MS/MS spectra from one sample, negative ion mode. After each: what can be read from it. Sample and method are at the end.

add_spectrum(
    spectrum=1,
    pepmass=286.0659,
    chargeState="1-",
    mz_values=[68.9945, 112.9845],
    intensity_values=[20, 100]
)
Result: Unassigned. Eluted at 12.9 min. Collision energy 30.

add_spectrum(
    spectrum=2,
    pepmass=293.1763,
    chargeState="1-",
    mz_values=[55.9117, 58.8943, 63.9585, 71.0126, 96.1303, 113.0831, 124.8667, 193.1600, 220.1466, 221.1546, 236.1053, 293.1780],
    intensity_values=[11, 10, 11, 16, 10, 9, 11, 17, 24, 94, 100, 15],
    annotation=["", "", "", "", "", "", "", "C13H21O- (C4H4O3 lost)", "C14H20O2-•", "C14H21O2- (C3H4O2 lost)", "C13H16O4-•", "precursor"]
)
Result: Likely formula C17H26O4 ([M-H]-, ion C17H25O4-). Eluted at 12.9 min. Collision energy 30.
Possible structures for C17H26O4 [M-H]- (probability): CC(C)(C)C1=CC(O)(CCC(=O)O)C=C(C(C)(C)C)C1=O, p=18% | CCOC(=O)C1=CC(O)(C(C)(C)C)C(=O)C(C(C)(C)C)=C1, p=4% | (3,5-ditert-butyl-4-hydroxyphenyl) 3-hydroxypropanoate, CC(C)(C)c1cc(OC(=O)CCO)cc(C(C)(C)C)c1O, p=4% | other, p=74%

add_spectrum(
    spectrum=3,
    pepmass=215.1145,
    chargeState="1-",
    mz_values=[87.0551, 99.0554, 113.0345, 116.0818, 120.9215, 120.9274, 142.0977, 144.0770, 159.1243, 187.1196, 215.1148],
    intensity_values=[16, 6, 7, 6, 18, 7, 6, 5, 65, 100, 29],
    annotation=["", "C4H7N2O- (C4H8N2O2 lost)", "C4H5N2O2- (C4H10N2O lost)", "C4H10N3O- (C4H5NO2 lost)", "", "", "C6H12N3O- (C2H3NO2 lost)", "C5H10N3O2- (C3H5NO lost)", "C6H15N4O- (C2O2 lost)", "C7H15N4O2- (CO lost)", "precursor"]
)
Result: Likely formula C8H16N4O3 ([M-H]-, ion C8H15N4O3-). Class: Carboxylic acids and derivatives. Eluted at 13.1 min. Collision energy 30.
Possible structures for C8H16N4O3 [M-H]- (probability): NCCN(C=O)CC(=O)NCCNC=O (in silico), p=5% | O=CNCCNCC(=O)NCCNC=O (in silico), p=5% | other, p=90%

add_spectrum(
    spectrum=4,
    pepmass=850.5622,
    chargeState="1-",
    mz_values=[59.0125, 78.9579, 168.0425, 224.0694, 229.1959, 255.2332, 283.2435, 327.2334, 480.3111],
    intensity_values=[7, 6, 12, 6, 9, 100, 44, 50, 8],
    annotation=["", "", "C4H11NO4P-", "C7H15NO5P-", "C17H25-", "C16H31O2-", "C21H31-", "C22H31O2-", "C30H42NO4-"]
)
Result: [M+HCOO]- of PC 38:6, C46H80NO8P. Eluted at 12.2 min. Collision energy 30.

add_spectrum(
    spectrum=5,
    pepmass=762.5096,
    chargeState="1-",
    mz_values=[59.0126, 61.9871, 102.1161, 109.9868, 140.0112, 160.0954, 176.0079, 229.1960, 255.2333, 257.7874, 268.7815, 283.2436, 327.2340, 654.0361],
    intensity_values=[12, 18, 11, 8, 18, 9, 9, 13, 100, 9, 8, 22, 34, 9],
    annotation=["", "", "", "", "C2H7NO4P-", "", "", "C17H25-", "C16H31O2-", "", "", "C21H31-", "", ""]
)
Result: Lipid: PE 16:0_22:6 (C43H74NO8P, [M-H]-). Eluted at 12.4 min. Collision energy 30.

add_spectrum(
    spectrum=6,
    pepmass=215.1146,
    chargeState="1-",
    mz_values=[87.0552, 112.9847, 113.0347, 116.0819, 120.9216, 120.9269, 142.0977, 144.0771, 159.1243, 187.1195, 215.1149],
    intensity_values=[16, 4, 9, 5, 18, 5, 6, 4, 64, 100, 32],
    annotation=["", "", "C4H5N2O2- (C4H10N2O lost)", "C4H10N3O- (C4H5NO2 lost)", "", "", "C6H12N3O- (C2H3NO2 lost)", "C5H10N3O2- (C3H5NO lost)", "C6H15N4O- (C2O2 lost)", "C7H15N4O2- (CO lost)", "precursor"]
)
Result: Likely formula C8H16N4O3 ([M-H]-, ion C8H15N4O3-). Eluted at 12.6 min. Collision energy 30.
Possible structures for C8H16N4O3 [M-H]- (probability): NCCN(C=O)CC(=O)NCCNC=O (in silico), p=5% | O=CNCCNCC(=O)NCCNC=O (in silico), p=5% | other, p=90%

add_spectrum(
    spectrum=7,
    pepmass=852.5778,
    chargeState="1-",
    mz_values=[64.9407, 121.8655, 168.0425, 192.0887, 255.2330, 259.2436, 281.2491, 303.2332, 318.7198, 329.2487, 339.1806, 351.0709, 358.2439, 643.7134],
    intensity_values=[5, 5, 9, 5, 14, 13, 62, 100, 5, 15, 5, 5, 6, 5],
    annotation=["", "", "C4H11NO4P-", "", "C16H31O2-", "C19H31-", "C18H33O2-", "C20H31O2-", "", "C22H33O2-", "C18H27O6-", "", "", ""]
)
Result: The ion is C47H83NO10P-. Class: Glycerophospholipids. Eluted at 12.8 min. Collision energy 30.

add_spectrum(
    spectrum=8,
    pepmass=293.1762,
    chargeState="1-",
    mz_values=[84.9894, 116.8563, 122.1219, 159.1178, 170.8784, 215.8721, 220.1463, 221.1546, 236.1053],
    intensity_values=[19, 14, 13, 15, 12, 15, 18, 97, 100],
    annotation=["", "", "", "C12H15- (C5H10O4 lost)", "", "", "C14H20O2-•", "C14H21O2- (C3H4O2 lost)", "C13H16O4-•"]
)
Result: Likely formula C17H26O4 ([M-H]-, ion C17H25O4-). Eluted at 12.7 min. Collision energy 30.
Possible structures for C17H26O4 [M-H]- (probability): CC(C)(C)C1=CC(O)(CCC(=O)O)C=C(C(C)(C)C)C1=O, p=18% | CCOC(=O)C1=CC(O)(C(C)(C)C)C(=O)C(C(C)(C)C)=C1, p=4% | (3,5-ditert-butyl-4-hydroxyphenyl) 3-hydroxypropanoate, CC(C)(C)c1cc(OC(=O)CCO)cc(C(C)(C)C)c1O, p=4% | other, p=74%

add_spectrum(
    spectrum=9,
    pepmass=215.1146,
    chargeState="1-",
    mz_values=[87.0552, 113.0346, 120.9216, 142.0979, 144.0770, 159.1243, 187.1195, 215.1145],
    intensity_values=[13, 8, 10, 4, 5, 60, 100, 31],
    annotation=["", "C4H5N2O2- (C4H10N2O lost)", "", "C6H12N3O- (C2H3NO2 lost)", "C5H10N3O2- (C3H5NO lost)", "C6H15N4O- (C2O2 lost)", "C7H15N4O2- (CO lost)", "precursor"]
)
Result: Likely formula C8H16N4O3 ([M-H]-, ion C8H15N4O3-). Class: Carboxylic acids and derivatives. Eluted at 12.8 min. Collision energy 30.
Possible structures for C8H16N4O3 [M-H]- (probability): NCCN(C=O)CC(=O)NCCNC=O (in silico), p=5% | O=CNCCNCC(=O)NCCNC=O (in silico), p=5% | other, p=90%

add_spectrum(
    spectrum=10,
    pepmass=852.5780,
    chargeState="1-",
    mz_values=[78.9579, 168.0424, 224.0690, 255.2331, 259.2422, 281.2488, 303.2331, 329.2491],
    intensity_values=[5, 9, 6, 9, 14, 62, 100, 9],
    annotation=["", "C4H11NO4P-", "C7H15NO5P-", "C16H31O2-", "C19H31-", "C18H33O2-", "C20H31O2-", "C22H33O2-"]
)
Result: [M+HCOO]- of PC 38:5, C46H82NO8P. Eluted at 12.6 min. Collision energy 30.

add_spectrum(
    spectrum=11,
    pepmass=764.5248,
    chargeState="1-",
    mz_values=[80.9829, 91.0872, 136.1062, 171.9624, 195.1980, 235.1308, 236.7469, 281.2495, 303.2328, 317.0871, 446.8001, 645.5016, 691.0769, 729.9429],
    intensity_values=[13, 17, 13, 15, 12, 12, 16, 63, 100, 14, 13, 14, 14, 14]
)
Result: Unknown. Eluted at 13.0 min. Collision energy 30.

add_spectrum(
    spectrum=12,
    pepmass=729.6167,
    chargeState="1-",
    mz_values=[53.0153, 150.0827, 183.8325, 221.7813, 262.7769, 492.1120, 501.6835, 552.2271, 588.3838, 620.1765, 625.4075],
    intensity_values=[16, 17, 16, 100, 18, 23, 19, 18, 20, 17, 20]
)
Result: Not annotated. Eluted at 12.3 min. Collision energy 30.

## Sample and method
Mass spectrometer: Thermo Q Exactive HF-X Orbitrap
Run type: pooled QC
Method: reversed phase C30, polarity switching
Sample metadata: sec fraction: QC Pool; chromatography: Reversed phase; Thermo Accucore C30 (150 x 2.1 mm, 2.6 µm); material: Blood (plasma); sample source: Plasma VLDL Fraction
Title: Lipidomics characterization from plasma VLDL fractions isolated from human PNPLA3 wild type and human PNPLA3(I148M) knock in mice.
